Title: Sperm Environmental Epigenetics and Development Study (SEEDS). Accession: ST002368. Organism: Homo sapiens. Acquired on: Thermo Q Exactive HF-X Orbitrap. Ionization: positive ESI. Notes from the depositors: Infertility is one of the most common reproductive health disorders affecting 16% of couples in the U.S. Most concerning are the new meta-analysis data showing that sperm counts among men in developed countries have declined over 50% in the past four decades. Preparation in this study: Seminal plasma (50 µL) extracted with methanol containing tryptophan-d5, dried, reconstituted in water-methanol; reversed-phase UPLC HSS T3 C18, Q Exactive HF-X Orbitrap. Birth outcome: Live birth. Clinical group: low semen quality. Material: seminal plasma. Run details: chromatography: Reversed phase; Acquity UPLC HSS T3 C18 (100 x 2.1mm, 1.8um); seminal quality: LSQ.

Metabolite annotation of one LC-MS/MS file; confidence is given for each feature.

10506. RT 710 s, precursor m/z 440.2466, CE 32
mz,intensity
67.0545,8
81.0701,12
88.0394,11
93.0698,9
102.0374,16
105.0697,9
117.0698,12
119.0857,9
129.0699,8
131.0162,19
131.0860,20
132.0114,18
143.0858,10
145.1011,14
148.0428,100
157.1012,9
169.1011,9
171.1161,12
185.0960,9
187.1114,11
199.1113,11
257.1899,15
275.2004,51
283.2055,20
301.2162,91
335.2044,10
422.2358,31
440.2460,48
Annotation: Composition C23H38NO5S+; not identified further. Confidence 0.99.
Peaks: m/z 440.2460 precursor; m/z 422.2358 C23H36NO4S+ loss of H2O; m/z 335.2044 C20H31O2S+; m/z 301.2162 C20H29O2+; m/z 283.2055 C20H27O+; m/z 275.2004 C18H27O2+; m/z 257.1899 C18H25O+; m/z 199.1113 C14H15O+; m/z 187.1114 C13H15O+; m/z 185.0960 C13H13O+; m/z 171.1161 C13H15+; m/z 169.1011 C13H13+; m/z 157.1012 C12H13+; m/z 148.0428 C5H10NO2S+; m/z 145.1011 C11H13+; m/z 143.0858 C11H11+; m/z 132.0114 C4H6NO2S+; m/z 131.0860 C10H11+; m/z 131.0162 C5H7O2S+; m/z 129.0699 C10H9+; m/z 119.0857 C9H11+; m/z 117.0698 C9H9+; m/z 105.0697 C8H9+; m/z 102.0374 C4H8NS+; m/z 93.0698 C7H9+; m/z 88.0394 C3H6NO2+; m/z 81.0701 C6H9+; m/z 67.0545 C5H7+

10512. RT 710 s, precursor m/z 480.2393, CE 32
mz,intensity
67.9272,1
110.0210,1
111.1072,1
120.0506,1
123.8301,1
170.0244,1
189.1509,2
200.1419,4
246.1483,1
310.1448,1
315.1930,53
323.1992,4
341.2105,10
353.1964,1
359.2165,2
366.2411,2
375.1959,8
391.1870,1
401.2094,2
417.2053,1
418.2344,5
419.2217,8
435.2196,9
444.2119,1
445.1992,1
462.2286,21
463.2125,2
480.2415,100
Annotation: Likely formula C23H39NO6S ([M+Na]+, ion C23H39NNaO6S+). Confidence 0.99.
Peaks: m/z 480.2415 precursor; m/z 462.2286 C23H37NNaO5S+ loss of H2O; m/z 435.2196 C22H36NaO5S+ loss of CH3NO; m/z 419.2217 C22H36NaO4S+ loss of CH3NO2; m/z 375.1959 C20H32NaO3S+; m/z 341.2105 C22H29O3+; m/z 315.1930 C18H28NaO3+; m/z 200.1419 C12H19NNa+

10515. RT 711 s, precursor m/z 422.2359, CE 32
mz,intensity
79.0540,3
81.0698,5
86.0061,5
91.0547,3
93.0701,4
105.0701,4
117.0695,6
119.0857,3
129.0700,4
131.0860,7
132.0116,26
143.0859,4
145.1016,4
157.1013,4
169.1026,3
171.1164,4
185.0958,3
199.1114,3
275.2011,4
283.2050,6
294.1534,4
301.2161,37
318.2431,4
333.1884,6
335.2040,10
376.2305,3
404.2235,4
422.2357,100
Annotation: Ion formula probably C23H36NO4S+. Confidence 0.90.
Peaks: m/z 422.2357 precursor; m/z 376.2305 C22H34NO2S+ loss of CH2O2; m/z 335.2040 C20H31O2S+ loss of C3H5NO2; m/z 333.1884 C20H29O2S+ loss of C3H7NO2; m/z 318.2431 C20H32NO2+; m/z 301.2161 C20H29O2+; m/z 294.1534 C16H24NO2S+; m/z 283.2050 C20H27O+; m/z 275.2011 C18H27O2+; m/z 199.1114 C14H15O+; m/z 185.0958 C13H13O+; m/z 171.1164 C13H15+; m/z 157.1013 C12H13+; m/z 145.1016 C11H13+; m/z 143.0859 C11H11+; m/z 132.0116 C4H6NO2S+; m/z 131.0860 C10H11+; m/z 129.0700 C10H9+; m/z 119.0857 C9H11+; m/z 117.0695 C9H9+; m/z 105.0701 C8H9+; m/z 93.0701 C7H9+; m/z 91.0547 C7H7+; m/z 86.0061 C3H4NS+; m/z 81.0698 C6H9+; m/z 79.0540 C6H7+

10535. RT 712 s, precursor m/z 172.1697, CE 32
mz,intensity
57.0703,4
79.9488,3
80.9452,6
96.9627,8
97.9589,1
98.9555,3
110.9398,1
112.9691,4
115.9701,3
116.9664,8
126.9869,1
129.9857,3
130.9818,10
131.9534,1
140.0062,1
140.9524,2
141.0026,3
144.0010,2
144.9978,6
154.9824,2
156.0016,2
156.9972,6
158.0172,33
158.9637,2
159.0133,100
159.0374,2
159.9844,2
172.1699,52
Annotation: Unknown.

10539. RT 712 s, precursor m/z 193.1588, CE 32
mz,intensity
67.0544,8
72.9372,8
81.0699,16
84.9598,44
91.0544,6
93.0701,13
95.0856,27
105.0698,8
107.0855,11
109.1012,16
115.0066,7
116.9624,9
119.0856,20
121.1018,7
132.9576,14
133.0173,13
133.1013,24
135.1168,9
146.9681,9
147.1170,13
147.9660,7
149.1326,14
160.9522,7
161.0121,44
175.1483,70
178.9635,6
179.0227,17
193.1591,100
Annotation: Composition C13H21O+; not identified further. Confidence 0.94.
Peaks: m/z 193.1591 precursor; m/z 175.1483 C13H19+ loss of H2O; m/z 149.1326 C11H17+ loss of C2H4O; m/z 147.1170 C11H15+ loss of C2H6O; m/z 135.1168 C10H15+ loss of C3H6O; m/z 133.1013 C10H13+ loss of C3H8O; m/z 121.1018 C9H13+ loss of C4H8O; m/z 119.0856 C9H11+ loss of C4H10O; m/z 109.1012 C8H13+ loss of C5H8O; m/z 107.0855 C8H11+ loss of C5H10O; m/z 105.0698 C8H9+ loss of C5H12O; m/z 95.0856 C7H11+ loss of C6H10O; m/z 93.0701 C7H9+; m/z 91.0544 C7H7+; m/z 81.0699 C6H9+; m/z 67.0544 C5H7+

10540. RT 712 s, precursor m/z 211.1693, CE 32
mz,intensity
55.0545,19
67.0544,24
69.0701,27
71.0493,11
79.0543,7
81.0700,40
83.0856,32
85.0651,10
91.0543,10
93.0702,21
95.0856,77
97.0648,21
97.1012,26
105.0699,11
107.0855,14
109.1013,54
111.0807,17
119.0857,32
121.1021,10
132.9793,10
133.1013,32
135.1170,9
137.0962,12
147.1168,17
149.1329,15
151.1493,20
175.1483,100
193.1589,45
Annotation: Composition C13H23O2+; not identified further. Confidence 1.00.
Peaks: m/z 193.1589 C13H21O+ loss of H2O; m/z 175.1483 C13H19+ loss of 2 H2O; m/z 151.1493 C11H19+ loss of C2H4O2; m/z 149.1329 C11H17+ loss of C2H6O2; m/z 147.1168 C11H15+ loss of C2H8O2; m/z 137.0962 C9H13O+ loss of C4H10O; m/z 135.1170 C10H15+ loss of C3H8O2; m/z 133.1013 C10H13+ loss of C3H10O2; m/z 121.1021 C9H13+ loss of C4H10O2; m/z 111.0807 C7H11O+; m/z 109.1013 C8H13+; m/z 107.0855 C8H11+; m/z 105.0699 C8H9+; m/z 97.1012 C7H13+; m/z 97.0648 C6H9O+; m/z 95.0856 C7H11+; m/z 93.0702 C7H9+; m/z 91.0543 C7H7+; m/z 85.0651 C5H9O+; m/z 83.0856 C6H11+; m/z 81.0700 C6H9+; m/z 79.0543 C6H7+; m/z 71.0493 C4H7O+; m/z 69.0701 C5H9+; m/z 67.0544 C5H7+; m/z 55.0545 C4H7+

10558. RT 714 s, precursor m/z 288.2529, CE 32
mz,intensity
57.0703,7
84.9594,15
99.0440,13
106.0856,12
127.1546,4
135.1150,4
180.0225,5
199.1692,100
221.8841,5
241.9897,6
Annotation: Composition C16H34NO3+; not identified further. Confidence 0.99.
Peaks: m/z 199.1692 C12H23O2+ loss of C4H11NO; m/z 106.0856 C4H12NO2+; m/z 99.0440 C5H7O2+; m/z 57.0703 C4H9+
Ranked candidates for C16H33NO3 [M+H]+: Lauryl diethanolamide, CCCCCCCCCCCC(=O)N(CCO)CCO, p=0.18; not listed, p=0.82

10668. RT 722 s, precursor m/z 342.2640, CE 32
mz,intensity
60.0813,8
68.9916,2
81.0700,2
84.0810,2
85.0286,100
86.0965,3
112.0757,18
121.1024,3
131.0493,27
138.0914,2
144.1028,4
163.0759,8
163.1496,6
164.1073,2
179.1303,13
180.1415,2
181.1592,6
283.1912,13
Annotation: Level 3: CAR 12:1 | C19H35NO4 | [M+H]+.
Peaks: m/z 283.1912 C16H27O4+ loss of C3H9N; m/z 181.1592 C12H21O+; m/z 179.1303 C11H17NO+•; m/z 163.0759 C10H11O2+; m/z 131.0493 C9H7O+; m/z 112.0757 C6H10NO+; m/z 85.0286 C4H5O2+; m/z 60.0813 C3H10N+

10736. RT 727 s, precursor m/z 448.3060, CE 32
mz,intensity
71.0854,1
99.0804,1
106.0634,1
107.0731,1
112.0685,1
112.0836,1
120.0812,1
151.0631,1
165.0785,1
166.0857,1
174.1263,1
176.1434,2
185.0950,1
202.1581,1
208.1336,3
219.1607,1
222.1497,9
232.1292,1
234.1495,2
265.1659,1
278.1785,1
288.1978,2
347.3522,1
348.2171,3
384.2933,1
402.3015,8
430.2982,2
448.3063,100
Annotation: Composition C26H42NO5+; not identified further. Confidence 0.97.
Peaks: m/z 448.3063 precursor; m/z 402.3015 C25H40NO3+ loss of CH2O2; m/z 348.2171 C20H30NO4+; m/z 234.1495 C14H20NO2+; m/z 222.1497 C13H20NO2+; m/z 208.1336 C12H18NO2+; m/z 176.1434 C12H18N+; m/z 166.0857 C9H12NO2+; m/z 120.0812 C8H10N+; m/z 99.0804 C6H11O+; m/z 71.0854 C5H11+

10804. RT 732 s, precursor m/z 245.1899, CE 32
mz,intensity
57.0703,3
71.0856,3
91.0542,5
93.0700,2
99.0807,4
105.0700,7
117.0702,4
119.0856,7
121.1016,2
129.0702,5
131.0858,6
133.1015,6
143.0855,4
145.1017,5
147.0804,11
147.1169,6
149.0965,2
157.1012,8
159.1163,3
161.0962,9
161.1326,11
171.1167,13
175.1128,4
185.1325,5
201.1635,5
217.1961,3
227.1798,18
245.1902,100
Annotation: Composition C17H25O+; not identified further. Confidence 1.00.
Peaks: m/z 245.1902 precursor; m/z 227.1798 C17H23+ loss of H2O; m/z 217.1961 C16H25+ loss of CO; m/z 201.1635 C15H21+ loss of C2H4O; m/z 185.1325 C14H17+ loss of C3H8O; m/z 175.1128 C12H15O+ loss of C5H10; m/z 171.1167 C13H15+ loss of C4H10O; m/z 161.1326 C12H17+ loss of C5H8O; m/z 161.0962 C11H13O+ loss of C6H12; m/z 159.1163 C12H15+ loss of C5H10O; m/z 157.1012 C12H13+ loss of C5H12O; m/z 149.0965 C10H13O+ loss of C7H12; m/z 147.1169 C11H15+ loss of C6H10O; m/z 147.0804 C10H11O+ loss of C7H14; m/z 145.1017 C11H13+; m/z 143.0855 C11H11+; m/z 133.1015 C10H13+; m/z 131.0858 C10H11+; m/z 129.0702 C10H9+; m/z 121.1016 C9H13+; m/z 119.0856 C9H11+; m/z 117.0702 C9H9+; m/z 105.0700 C8H9+; m/z 99.0807 C6H11O+; m/z 93.0700 C7H9+; m/z 91.0542 C7H7+; m/z 71.0856 C5H11+; m/z 57.0703 C4H9+

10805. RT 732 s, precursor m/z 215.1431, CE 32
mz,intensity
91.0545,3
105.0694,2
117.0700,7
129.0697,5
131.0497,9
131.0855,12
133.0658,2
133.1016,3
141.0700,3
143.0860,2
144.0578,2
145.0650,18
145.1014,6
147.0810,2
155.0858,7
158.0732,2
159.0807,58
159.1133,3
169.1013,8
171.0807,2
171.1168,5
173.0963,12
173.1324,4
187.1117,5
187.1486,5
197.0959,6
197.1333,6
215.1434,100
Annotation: Composition C15H19O+; not identified further. Confidence 1.00.
Peaks: m/z 215.1434 precursor; m/z 197.1333 C15H17+ loss of H2O; m/z 187.1486 C14H19+ loss of CO; m/z 187.1117 C13H15O+ loss of C2H4; m/z 173.1324 C13H17+ loss of C2H2O; m/z 173.0963 C12H13O+ loss of C3H6; m/z 171.1168 C13H15+ loss of C2H4O; m/z 171.0807 C12H11O+ loss of C3H8; m/z 169.1013 C13H13+ loss of C2H6O; m/z 159.0807 C11H11O+ loss of C4H8; m/z 155.0858 C12H11+ loss of C3H8O; m/z 145.1014 C11H13+ loss of C4H6O; m/z 145.0650 C10H9O+ loss of C5H10; m/z 143.0860 C11H11+ loss of C4H8O; m/z 141.0700 C11H9+ loss of C4H10O; m/z 133.1016 C10H13+ loss of C5H6O; m/z 131.0855 C10H11+ loss of C5H8O; m/z 131.0497 C9H7O+ loss of C6H12; m/z 129.0697 C10H9+ loss of C5H10O; m/z 117.0700 C9H9+ loss of C6H10O; m/z 91.0545 C7H7+

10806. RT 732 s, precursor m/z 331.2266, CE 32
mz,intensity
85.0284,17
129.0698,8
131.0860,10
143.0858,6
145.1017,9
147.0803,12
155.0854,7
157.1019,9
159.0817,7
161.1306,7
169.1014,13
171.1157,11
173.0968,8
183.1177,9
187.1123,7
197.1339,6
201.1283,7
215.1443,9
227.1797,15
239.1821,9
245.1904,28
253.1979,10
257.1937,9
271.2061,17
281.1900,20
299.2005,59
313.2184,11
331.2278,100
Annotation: Composition C21H31O3+; not identified further. Confidence 1.00.
Peaks: m/z 331.2278 precursor; m/z 299.2005 C20H27O2+ loss of CH4O; m/z 281.1900 C20H25O+ loss of CH6O2; m/z 271.2061 C19H27O+ loss of C2H4O2; m/z 245.1904 C17H25O+ loss of C4H6O2; m/z 227.1797 C17H23+; m/z 201.1283 C14H17O+; m/z 187.1123 C13H15O+; m/z 183.1177 C14H15+; m/z 173.0968 C12H13O+; m/z 169.1014 C13H13+; m/z 157.1019 C12H13+; m/z 155.0854 C12H11+; m/z 147.0803 C10H11O+; m/z 145.1017 C11H13+; m/z 143.0858 C11H11+; m/z 131.0860 C10H11+; m/z 129.0698 C10H9+; m/z 85.0284 C4H5O2+

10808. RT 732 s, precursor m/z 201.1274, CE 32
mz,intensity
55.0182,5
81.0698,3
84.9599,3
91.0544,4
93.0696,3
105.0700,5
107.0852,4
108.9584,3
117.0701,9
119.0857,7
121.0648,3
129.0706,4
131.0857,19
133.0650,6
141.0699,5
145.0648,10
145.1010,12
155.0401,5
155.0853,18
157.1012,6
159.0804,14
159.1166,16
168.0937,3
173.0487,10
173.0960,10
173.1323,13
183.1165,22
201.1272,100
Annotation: Composition C14H17O+; not identified further. Confidence 0.99.
Peaks: m/z 201.1272 precursor; m/z 183.1165 C14H15+ loss of H2O; m/z 173.1323 C13H17+ loss of CO; m/z 173.0960 C12H13O+ loss of C2H4; m/z 168.0937 C13H12+•; m/z 159.1166 C12H15+ loss of C2H2O; m/z 159.0804 C11H11O+ loss of C3H6; m/z 157.1012 C12H13+ loss of C2H4O; m/z 155.0853 C12H11+ loss of C2H6O; m/z 145.1010 C11H13+ loss of C3H4O; m/z 145.0648 C10H9O+ loss of C4H8; m/z 141.0699 C11H9+ loss of C3H8O; m/z 133.0650 C9H9O+ loss of C5H8; m/z 131.0857 C10H11+ loss of C4H6O; m/z 129.0706 C10H9+ loss of C4H8O; m/z 121.0648 C8H9O+ loss of C6H8; m/z 119.0857 C9H11+ loss of C5H6O; m/z 117.0701 C9H9+ loss of C5H8O; m/z 107.0852 C8H11+ loss of C6H6O; m/z 105.0700 C8H9+ loss of C6H8O; m/z 93.0696 C7H9+; m/z 91.0544 C7H7+; m/z 81.0698 C6H9+; m/z 55.0182 C3H3O+

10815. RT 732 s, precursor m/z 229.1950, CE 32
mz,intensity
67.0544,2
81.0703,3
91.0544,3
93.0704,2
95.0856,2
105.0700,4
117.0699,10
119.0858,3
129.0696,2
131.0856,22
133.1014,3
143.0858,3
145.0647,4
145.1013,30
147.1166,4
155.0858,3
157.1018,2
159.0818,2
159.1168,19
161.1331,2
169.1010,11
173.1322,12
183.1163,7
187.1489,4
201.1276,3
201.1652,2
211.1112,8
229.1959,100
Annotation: Composition C17H25+; not identified further. Confidence 1.00.
Peaks: m/z 229.1959 precursor; m/z 187.1489 C14H19+ loss of C3H6; m/z 173.1322 C13H17+ loss of C4H8; m/z 161.1331 C12H17+ loss of C5H8; m/z 159.1168 C12H15+ loss of C5H10; m/z 157.1018 C12H13+ loss of C5H12; m/z 147.1166 C11H15+ loss of C6H10; m/z 145.1013 C11H13+ loss of C6H12; m/z 143.0858 C11H11+ loss of C6H14; m/z 133.1014 C10H13+ loss of C7H12; m/z 131.0856 C10H11+ loss of C7H14; m/z 129.0696 C10H9+; m/z 119.0858 C9H11+; m/z 117.0699 C9H9+; m/z 105.0700 C8H9+; m/z 95.0856 C7H11+; m/z 93.0704 C7H9+; m/z 91.0544 C7H7+; m/z 81.0703 C6H9+; m/z 67.0544 C5H7+

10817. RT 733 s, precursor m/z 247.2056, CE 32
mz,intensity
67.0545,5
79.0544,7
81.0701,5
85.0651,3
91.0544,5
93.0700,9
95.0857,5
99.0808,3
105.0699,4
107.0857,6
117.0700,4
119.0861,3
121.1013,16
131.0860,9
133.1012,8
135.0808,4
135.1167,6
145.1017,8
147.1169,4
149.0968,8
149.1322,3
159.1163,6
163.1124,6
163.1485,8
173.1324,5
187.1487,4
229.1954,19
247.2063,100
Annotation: Composition C17H27O+; not identified further. Confidence 1.00.
Peaks: m/z 247.2063 precursor; m/z 229.1954 C17H25+ loss of H2O; m/z 187.1487 C14H19+ loss of C3H8O; m/z 173.1324 C13H17+ loss of C4H10O; m/z 163.1485 C12H19+ loss of C5H8O; m/z 163.1124 C11H15O+ loss of C6H12; m/z 159.1163 C12H15+ loss of C5H12O; m/z 149.1322 C11H17+ loss of C6H10O; m/z 149.0968 C10H13O+ loss of C7H14; m/z 147.1169 C11H15+; m/z 145.1017 C11H13+; m/z 135.1167 C10H15+; m/z 135.0808 C9H11O+; m/z 133.1012 C10H13+; m/z 131.0860 C10H11+; m/z 121.1013 C9H13+; m/z 119.0861 C9H11+; m/z 117.0700 C9H9+; m/z 107.0857 C8H11+; m/z 105.0699 C8H9+; m/z 99.0808 C6H11O+; m/z 95.0857 C7H11+; m/z 93.0700 C7H9+; m/z 91.0544 C7H7+; m/z 85.0651 C5H9O+; m/z 81.0701 C6H9+; m/z 79.0544 C6H7+; m/z 67.0545 C5H7+

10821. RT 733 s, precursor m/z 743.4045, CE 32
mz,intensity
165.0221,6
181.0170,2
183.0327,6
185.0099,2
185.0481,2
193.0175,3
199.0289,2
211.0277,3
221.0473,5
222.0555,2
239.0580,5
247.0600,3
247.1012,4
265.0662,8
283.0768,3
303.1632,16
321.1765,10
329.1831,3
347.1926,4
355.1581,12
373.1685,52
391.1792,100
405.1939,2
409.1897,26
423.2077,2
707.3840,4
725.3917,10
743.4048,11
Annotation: C40H52FN8O5+ fits the precursor and fragments; [M+H]+ of C40H51FN8O5. Structure not assigned.
Peaks: m/z 743.4048 precursor; m/z 725.3917 C40H50FN8O4+ loss of H2O; m/z 707.3840 C40H48FN8O3+ loss of 2 H2O; m/z 347.1926 C23H24FN2+; m/z 321.1765 C21H22FN2+; m/z 265.0662 C17H10FO2+; m/z 239.0580 C9H8FN4O3+; m/z 221.0473 C9H6FN4O2+

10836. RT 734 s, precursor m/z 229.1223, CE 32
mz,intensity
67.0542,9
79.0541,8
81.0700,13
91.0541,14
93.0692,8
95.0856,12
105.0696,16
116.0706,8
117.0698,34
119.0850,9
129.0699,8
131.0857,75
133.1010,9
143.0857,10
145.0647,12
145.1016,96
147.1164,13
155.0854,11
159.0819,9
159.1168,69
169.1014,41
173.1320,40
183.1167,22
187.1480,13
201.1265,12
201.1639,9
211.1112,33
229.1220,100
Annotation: Composition C15H17O2+; not identified further. Confidence 1.00.
Peaks: m/z 229.1220 precursor; m/z 211.1112 C15H15O+ loss of H2O; m/z 183.1167 C14H15+ loss of CH2O2; m/z 173.1320 C13H17+ loss of C2O2; m/z 169.1014 C13H13+ loss of C2H4O2; m/z 159.1168 C12H15+ loss of C3H2O2; m/z 155.0854 C12H11+ loss of C3H6O2; m/z 147.1164 C11H15+ loss of C4H2O2; m/z 145.1016 C11H13+ loss of C4H4O2; m/z 145.0647 C10H9O+ loss of C5H8O; m/z 143.0857 C11H11+ loss of C4H6O2; m/z 133.1010 C10H13+ loss of C5H4O2; m/z 131.0857 C10H11+ loss of C5H6O2; m/z 129.0699 C10H9+; m/z 119.0850 C9H11+; m/z 117.0698 C9H9+; m/z 105.0696 C8H9+; m/z 95.0856 C7H11+; m/z 93.0692 C7H9+; m/z 91.0541 C7H7+; m/z 81.0700 C6H9+; m/z 79.0541 C6H7+; m/z 67.0542 C5H7+

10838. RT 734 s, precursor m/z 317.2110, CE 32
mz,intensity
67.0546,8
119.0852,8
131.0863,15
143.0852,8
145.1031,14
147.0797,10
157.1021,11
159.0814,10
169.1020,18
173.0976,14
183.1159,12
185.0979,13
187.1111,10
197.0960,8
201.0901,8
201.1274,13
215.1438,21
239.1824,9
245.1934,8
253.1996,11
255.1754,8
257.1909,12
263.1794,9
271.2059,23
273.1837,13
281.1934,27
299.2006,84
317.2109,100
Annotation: Composition C20H29O3+; not identified further. Possibly formed in the source. Confidence 1.00.
Peaks: m/z 317.2109 precursor; m/z 299.2006 C20H27O2+ loss of H2O; m/z 271.2059 C19H27O+ loss of CH2O2; m/z 263.1794 C20H23+ loss of 3 H2O; m/z 257.1909 C18H25O+ loss of C2H4O2; m/z 255.1754 C18H23O+ loss of C2H6O2; m/z 215.1438 C15H19O+; m/z 201.1274 C14H17O+; m/z 187.1111 C13H15O+; m/z 169.1020 C13H13+; m/z 159.0814 C11H11O+; m/z 157.1021 C12H13+; m/z 147.0797 C10H11O+; m/z 143.0852 C11H11+; m/z 131.0863 C10H11+; m/z 119.0852 C9H11+; m/z 67.0546 C5H7+

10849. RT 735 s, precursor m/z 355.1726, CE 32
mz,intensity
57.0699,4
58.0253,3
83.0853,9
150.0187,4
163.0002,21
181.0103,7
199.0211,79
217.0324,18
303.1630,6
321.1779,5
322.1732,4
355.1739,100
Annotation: Likely formula C16H28O7 ([M+Na]+, ion C16H28NaO7+). Likely class: Organooxygen compounds. Confidence 0.97.
Peaks: m/z 355.1739 precursor; m/z 217.0324 C6H10NaO7+; m/z 199.0211 C6H8NaO6+; m/z 181.0103 C6H6NaO5+; m/z 83.0853 C6H11+; m/z 57.0699 C4H9+
Ranked candidates for C16H28O7 [M+Na]+: CC1CCC(C(C)C)C(OC2OC(C(=O)O)C(O)C(O)C2O)C1, p=0.42; not listed, p=0.58

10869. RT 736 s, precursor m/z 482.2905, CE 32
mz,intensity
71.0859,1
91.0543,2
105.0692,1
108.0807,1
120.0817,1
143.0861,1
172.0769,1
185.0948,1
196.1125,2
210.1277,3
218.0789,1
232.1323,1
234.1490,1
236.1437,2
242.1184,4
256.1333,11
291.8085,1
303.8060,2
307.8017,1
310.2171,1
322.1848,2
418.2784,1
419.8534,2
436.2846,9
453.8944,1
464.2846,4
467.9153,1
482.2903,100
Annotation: Composition C29H40NO5+; not identified further. Confidence 0.98.
Peaks: m/z 482.2903 precursor; m/z 436.2846 C28H38NO3+ loss of CH2O2; m/z 310.2171 C21H28NO+; m/z 256.1333 C16H18NO2+; m/z 242.1184 C15H16NO2+; m/z 236.1437 C17H18N+; m/z 234.1490 C14H20NO2+; m/z 210.1277 C15H16N+; m/z 196.1125 C14H14N+; m/z 143.0861 C11H11+; m/z 120.0817 C8H10N+; m/z 108.0807 C7H10N+; m/z 105.0692 C8H9+; m/z 91.0543 C7H7+; m/z 71.0859 C5H11+

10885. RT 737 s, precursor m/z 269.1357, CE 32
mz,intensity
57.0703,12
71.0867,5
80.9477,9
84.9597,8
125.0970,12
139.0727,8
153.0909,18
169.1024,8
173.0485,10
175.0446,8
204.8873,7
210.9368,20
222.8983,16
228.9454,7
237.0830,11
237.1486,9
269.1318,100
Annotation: Unknown.

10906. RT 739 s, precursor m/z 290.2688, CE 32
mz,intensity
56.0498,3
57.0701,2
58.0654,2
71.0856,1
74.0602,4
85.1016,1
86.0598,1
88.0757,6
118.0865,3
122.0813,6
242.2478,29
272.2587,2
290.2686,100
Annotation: Composition C16H36NO3+; not identified further. Likely class: Organonitrogen compounds. Confidence 0.99.
Peaks: m/z 290.2686 precursor; m/z 272.2587 C16H34NO2+ loss of H2O; m/z 242.2478 C15H32NO+ loss of CH4O2; m/z 122.0813 C4H12NO3+; m/z 118.0865 C5H12NO2+; m/z 88.0757 C4H10NO+; m/z 74.0602 C3H8NO+; m/z 58.0654 C3H8N+; m/z 57.0701 C4H9+; m/z 56.0498 C3H6N+
